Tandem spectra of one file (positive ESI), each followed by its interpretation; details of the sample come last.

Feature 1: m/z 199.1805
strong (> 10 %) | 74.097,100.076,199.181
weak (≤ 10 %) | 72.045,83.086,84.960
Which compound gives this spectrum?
Ion C11H23N2O+, likely [M+H]+ of C11H22N2O; structure open. Confidence 0.96. RT = 293 s.
Structure candidates for C11H22N2O [M+H]+, most likely first: 0.20 3-cyclohexyl-1,1-diethylurea, CCN(CC)C(=O)NC1CCCCC1 | 0.80 none of these
Annotated peaks: 199.181 = C11H23N2O+ (precursor) | 100.076 = C5H10NO+ | 83.086 = C6H11+ | 74.097 = C4H12N+ | 72.045 = C3H6NO+

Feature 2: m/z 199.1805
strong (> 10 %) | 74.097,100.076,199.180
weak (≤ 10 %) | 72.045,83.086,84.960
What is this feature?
Ion C11H23N2O+, likely [M+H]+ of C11H22N2O; structure open. Confidence 0.96. RT = 287 s.
Structure candidates for C11H22N2O [M+H]+, most likely first: 0.20 3-cyclohexyl-1,1-diethylurea, CCN(CC)C(=O)NC1CCCCC1 | 0.80 none of these
Annotated peaks: 199.180 = C11H23N2O+ (precursor) | 100.076 = C5H10NO+ | 83.086 = C6H11+ | 74.097 = C4H12N+ | 72.045 = C3H6NO+

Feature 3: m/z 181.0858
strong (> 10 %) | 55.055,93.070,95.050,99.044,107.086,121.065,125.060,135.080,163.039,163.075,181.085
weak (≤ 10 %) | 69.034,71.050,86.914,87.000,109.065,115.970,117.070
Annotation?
Ion formula C10H13O3+; adduct and structure open. Confidence 1.00. RT = 285 s.
Annotated peaks: 181.085 = C10H13O3+ (precursor) | 163.075 = C10H11O2+ | 135.080 = C9H11O+ | 125.060 = C7H9O2+ | 121.065 = C8H9O+ | 117.070 = C9H9+ | 109.065 = C7H9O+ | 107.086 = C8H11+ | 99.044 = C5H7O2+ | 95.050 = C6H7O+ | 93.070 = C7H9+ | 71.050 = C4H7O+ | 69.034 = C4H5O+ | 55.055 = C4H7+

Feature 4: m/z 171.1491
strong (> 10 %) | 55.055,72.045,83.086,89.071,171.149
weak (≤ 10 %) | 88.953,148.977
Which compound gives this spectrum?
Ion C9H19N2O+, likely [M+H]+ of C9H18N2O; structure open. Confidence 0.91. RT = 297 s.
Structure candidates for C9H18N2O [M+H]+, most likely first: 0.28 3-Cyclohexyl-1,1-dimethylurea, CN(C)C(=O)NC1CCCCC1 | 0.72 none of these
Annotated peaks: 171.149 = C9H19N2O+ (precursor) | 89.071 = C3H9N2O+ | 83.086 = C6H11+ | 72.045 = C3H6NO+ | 55.055 = C4H7+

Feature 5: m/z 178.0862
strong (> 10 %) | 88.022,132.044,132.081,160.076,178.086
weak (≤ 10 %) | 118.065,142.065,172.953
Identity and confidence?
Ion C10H12NO2+, likely [M+H]+ of C10H11NO2; structure open. Confidence 0.89. RT = 279 s.
Structure candidates for C10H11NO2 [M+H]+, most likely first: 0.09 3-(2-hydroxyethyl)-1,3-dihydroindol-2-one, O=C1Nc2ccccc2C1CCO | 0.08 3-hydroxy-1,3,4,5-tetrahydro-1-benzazepin-2-one, O=C1Nc2ccccc2CCC1O | 0.04 3a-Hydroxyfuroindoline, OC12CCOC1Nc1ccccc12 | 0.03 CC1c2ccccc2NC(=O)C1O (in silico) | 0.76 none of these
Annotated peaks: 178.086 = C10H12NO2+ (precursor) | 160.076 = C10H10NO+ | 142.065 = C10H8N+ | 132.081 = C9H10N+ | 132.044 = C8H6NO+ | 118.065 = C8H8N+

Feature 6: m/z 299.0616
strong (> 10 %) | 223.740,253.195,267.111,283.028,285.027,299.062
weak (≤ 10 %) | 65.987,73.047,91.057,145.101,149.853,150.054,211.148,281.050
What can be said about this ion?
No annotation. RT = 293 s

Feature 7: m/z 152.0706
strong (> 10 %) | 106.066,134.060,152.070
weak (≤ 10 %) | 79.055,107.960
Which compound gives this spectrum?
Ion C8H10NO2+, likely [M+H]+ of C8H9NO2; structure open. Confidence 0.81. RT = 291 s.
Annotated peaks: 152.070 = C8H10NO2+ (precursor) | 134.060 = C8H8NO+ | 106.066 = C7H8N+ | 79.055 = C6H7+

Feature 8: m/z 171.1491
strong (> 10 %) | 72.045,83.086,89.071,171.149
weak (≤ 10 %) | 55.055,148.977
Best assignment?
Ion C9H19N2O+, likely [M+H]+ of C9H18N2O; structure open. Confidence 0.90. RT = 303 s.
Structure candidates for C9H18N2O [M+H]+, most likely first: 0.28 3-Cyclohexyl-1,1-dimethylurea, CN(C)C(=O)NC1CCCCC1 | 0.72 none of these
Annotated peaks: 171.149 = C9H19N2O+ (precursor) | 89.071 = C3H9N2O+ | 83.086 = C6H11+ | 72.045 = C3H6NO+ | 55.055 = C4H7+

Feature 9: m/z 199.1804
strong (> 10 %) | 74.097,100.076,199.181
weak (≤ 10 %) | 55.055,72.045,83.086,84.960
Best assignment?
Ion C11H23N2O+, likely [M+H]+ of C11H22N2O; structure open. Class: Organic carbonic acids and derivatives. Confidence 0.95. RT = 276 s.
Structure candidates for C11H22N2O [M+H]+, most likely first: 0.20 3-cyclohexyl-1,1-diethylurea, CCN(CC)C(=O)NC1CCCCC1 | 0.80 none of these
Annotated peaks: 199.181 = C11H23N2O+ (precursor) | 100.076 = C5H10NO+ | 83.086 = C6H11+ | 74.097 = C4H12N+ | 72.045 = C3H6NO+

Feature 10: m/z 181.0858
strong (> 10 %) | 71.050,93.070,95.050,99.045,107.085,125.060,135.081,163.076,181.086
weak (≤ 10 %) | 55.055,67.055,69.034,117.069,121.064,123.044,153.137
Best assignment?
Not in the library, but it fragments like Phloroglucinol (Oc1cc(O)cc(O)c1) offset by +54.0470 = +C4H6. 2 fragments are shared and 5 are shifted. Ion C10H13O3+, neutral C10H12O3. The scaffold is a hypothesis. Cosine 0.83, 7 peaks. RT = 279 s.
Annotated peaks: 181.086 = C10H13O3+ (precursor) | 163.076 = C10H11O2+ | 135.081 = C9H11O+ | 123.044 = C7H7O2+ | 121.064 = C8H9O+ | 107.085 = C8H11+ | 99.045 = C5H7O2+ | 71.050 = C4H7O+

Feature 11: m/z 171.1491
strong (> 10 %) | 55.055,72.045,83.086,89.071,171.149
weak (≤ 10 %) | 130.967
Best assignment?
Ion C9H19N2O+, likely [M+H]+ of C9H18N2O; structure open. Confidence 0.90. RT = 276 s.
Structure candidates for C9H18N2O [M+H]+, most likely first: 0.28 3-Cyclohexyl-1,1-dimethylurea, CN(C)C(=O)NC1CCCCC1 | 0.72 none of these
Annotated peaks: 171.149 = C9H19N2O+ (precursor) | 89.071 = C3H9N2O+ | 83.086 = C6H11+ | 72.045 = C3H6NO+ | 55.055 = C4H7+

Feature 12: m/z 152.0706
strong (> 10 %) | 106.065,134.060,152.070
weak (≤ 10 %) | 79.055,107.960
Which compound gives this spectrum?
Ion C8H10NO2+, likely [M+H]+ of C8H9NO2; structure open. Confidence 0.81. RT = 280 s.
Annotated peaks: 152.070 = C8H10NO2+ (precursor) | 134.060 = C8H8NO+ | 106.065 = C7H8N+ | 79.055 = C6H7+

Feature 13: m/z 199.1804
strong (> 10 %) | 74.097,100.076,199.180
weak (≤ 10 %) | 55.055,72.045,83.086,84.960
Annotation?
Ion C11H23N2O+, likely [M+H]+ of C11H22N2O; structure open. Class: Organic carbonic acids and derivatives. Confidence 0.96. RT = 298 s.
Structure candidates for C11H22N2O [M+H]+, most likely first: 0.20 3-cyclohexyl-1,1-diethylurea, CCN(CC)C(=O)NC1CCCCC1 | 0.80 none of these
Annotated peaks: 199.180 = C11H23N2O+ (precursor) | 100.076 = C5H10NO+ | 83.086 = C6H11+ | 74.097 = C4H12N+ | 72.045 = C3H6NO+

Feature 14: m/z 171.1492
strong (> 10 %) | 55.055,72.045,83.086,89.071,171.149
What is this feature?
Ion C9H19N2O+, likely [M+H]+ of C9H18N2O; structure open. Confidence 0.91. RT = 287 s.
Structure candidates for C9H18N2O [M+H]+, most likely first: 0.28 3-Cyclohexyl-1,1-dimethylurea, CN(C)C(=O)NC1CCCCC1 | 0.72 none of these
Annotated peaks: 171.149 = C9H19N2O+ (precursor) | 89.071 = C3H9N2O+ | 83.086 = C6H11+ | 72.045 = C3H6NO+ | 55.055 = C4H7+

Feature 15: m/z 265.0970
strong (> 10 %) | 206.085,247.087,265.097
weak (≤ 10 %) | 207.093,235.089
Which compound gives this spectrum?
Ion C16H13N2O2+, likely [M+H]+ of C16H12N2O2; structure open. Confidence 0.98. RT = 290 s.
Structure candidates for C16H12N2O2 [M+H]+, most likely first: 0.23 Perlolyrine, OCc1ccc(-c2nccc3c2[nH]c2ccccc23)o1 | 0.23 [2-(9H-pyrido[3,4-b]indol-1-yl)furan-3-yl]methanol, OCc1ccoc1-c1nccc2c1[nH]c1ccccc12 | 0.08 OCc1ccc(-c2nccc3[nH]c4ccccc4c23)o1 | 0.03 [1-(furan-3-yl)-9H-pyrido[3,4-b]indol-7-yl]methanol, OCc1ccc2c(c1)[nH]c1c(-c3ccoc3)nccc12 | 0.43 none of these
Annotated peaks: 265.097 = C16H13N2O2+ (precursor) | 247.087 = C16H11N2O+ | 207.093 = C14H11N2+ | 206.085 = C14H10N2+•

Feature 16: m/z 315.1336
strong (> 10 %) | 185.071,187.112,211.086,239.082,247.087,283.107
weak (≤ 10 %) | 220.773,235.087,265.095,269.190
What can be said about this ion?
Ion C17H19N2O4+, likely [M+H]+ of C17H18N2O4; structure open. Confidence 0.83. RT = 279 s.
Annotated peaks: 283.107 = C16H15N2O3+ | 247.087 = C16H11N2O+ | 239.082 = C14H11N2O2+ | 235.087 = C15H11N2O+ | 211.086 = C13H11N2O+ | 187.112 = C13H15O+ | 185.071 = C11H9N2O+

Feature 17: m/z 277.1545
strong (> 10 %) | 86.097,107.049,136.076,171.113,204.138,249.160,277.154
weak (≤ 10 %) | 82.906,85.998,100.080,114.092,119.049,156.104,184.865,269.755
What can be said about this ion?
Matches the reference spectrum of Cyclo(Tyr-Leu). Formula C15H20N2O3, ion [M+H]+, structure C1(CC(C)C)NC(=O)C(Cc2ccc(O)cc2)NC1=O. A positional isomer or stereoisomer could give the same spectrum. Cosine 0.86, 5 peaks. RT = 291 s.
Annotated peaks: 277.154 = C15H21N2O3+ (precursor) | 204.138 = C13H18NO+ | 171.113 = C8H15N2O2+ | 136.076 = C8H10NO+ | 107.049 = C7H7O+ | 86.097 = C5H12N+

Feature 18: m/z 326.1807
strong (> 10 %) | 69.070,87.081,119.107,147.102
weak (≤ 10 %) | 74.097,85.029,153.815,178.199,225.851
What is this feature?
Best ion formula, uncertain: C13H28NO8+. Confidence 0.73. RT = 302 s.
Annotated peaks: 147.102 = C7H15O3+ | 119.107 = C6H15O2+ | 87.081 = C5H11O+ | 85.029 = C4H5O2+ | 69.070 = C5H9+

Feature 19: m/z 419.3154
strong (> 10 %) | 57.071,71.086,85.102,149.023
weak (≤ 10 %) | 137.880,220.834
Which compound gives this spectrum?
Unknown. RT = 289 s

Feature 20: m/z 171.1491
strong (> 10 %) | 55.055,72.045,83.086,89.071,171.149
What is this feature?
Ion C9H19N2O+, likely [M+H]+ of C9H18N2O; structure open. Confidence 0.90. RT = 282 s.
Structure candidates for C9H18N2O [M+H]+, most likely first: 0.28 3-Cyclohexyl-1,1-dimethylurea, CN(C)C(=O)NC1CCCCC1 | 0.72 none of these
Annotated peaks: 171.149 = C9H19N2O+ (precursor) | 89.071 = C3H9N2O+ | 83.086 = C6H11+ | 72.045 = C3H6NO+ | 55.055 = C4H7+

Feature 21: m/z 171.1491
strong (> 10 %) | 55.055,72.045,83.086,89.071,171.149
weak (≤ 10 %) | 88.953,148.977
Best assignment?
Ion C9H19N2O+, likely [M+H]+ of C9H18N2O; structure open. Confidence 0.90. RT = 292 s.
Structure candidates for C9H18N2O [M+H]+, most likely first: 0.28 3-Cyclohexyl-1,1-dimethylurea, CN(C)C(=O)NC1CCCCC1 | 0.72 none of these
Annotated peaks: 171.149 = C9H19N2O+ (precursor) | 89.071 = C3H9N2O+ | 83.086 = C6H11+ | 72.045 = C3H6NO+ | 55.055 = C4H7+

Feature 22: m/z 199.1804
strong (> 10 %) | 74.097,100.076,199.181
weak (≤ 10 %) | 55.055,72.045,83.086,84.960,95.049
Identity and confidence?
Ion C11H23N2O+, likely [M+H]+ of C11H22N2O; structure open. Confidence 0.96. RT = 281 s.
Structure candidates for C11H22N2O [M+H]+, most likely first: 0.20 3-cyclohexyl-1,1-diethylurea, CCN(CC)C(=O)NC1CCCCC1 | 0.80 none of these
Annotated peaks: 199.181 = C11H23N2O+ (precursor) | 100.076 = C5H10NO+ | 95.049 = C6H7O+ | 83.086 = C6H11+ | 74.097 = C4H12N+ | 72.045 = C3H6NO+

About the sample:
Organism: Bacillus subtilis
Instrument: Q Exactive HF
Study design: Native metabolomics of exometabolomes from Bacillus subtilis, Botrytis cinerea and their co-culture, probed with Bacillus extracellular matrix proteins. The design compares the co-culture with each monoculture to study antagonism.
Method: native metabolomics, Q Exactive HF
Treatment: monoculture
Dataset: 20220712- Native metabolomics
Tags: Interaction, soil, antagonism
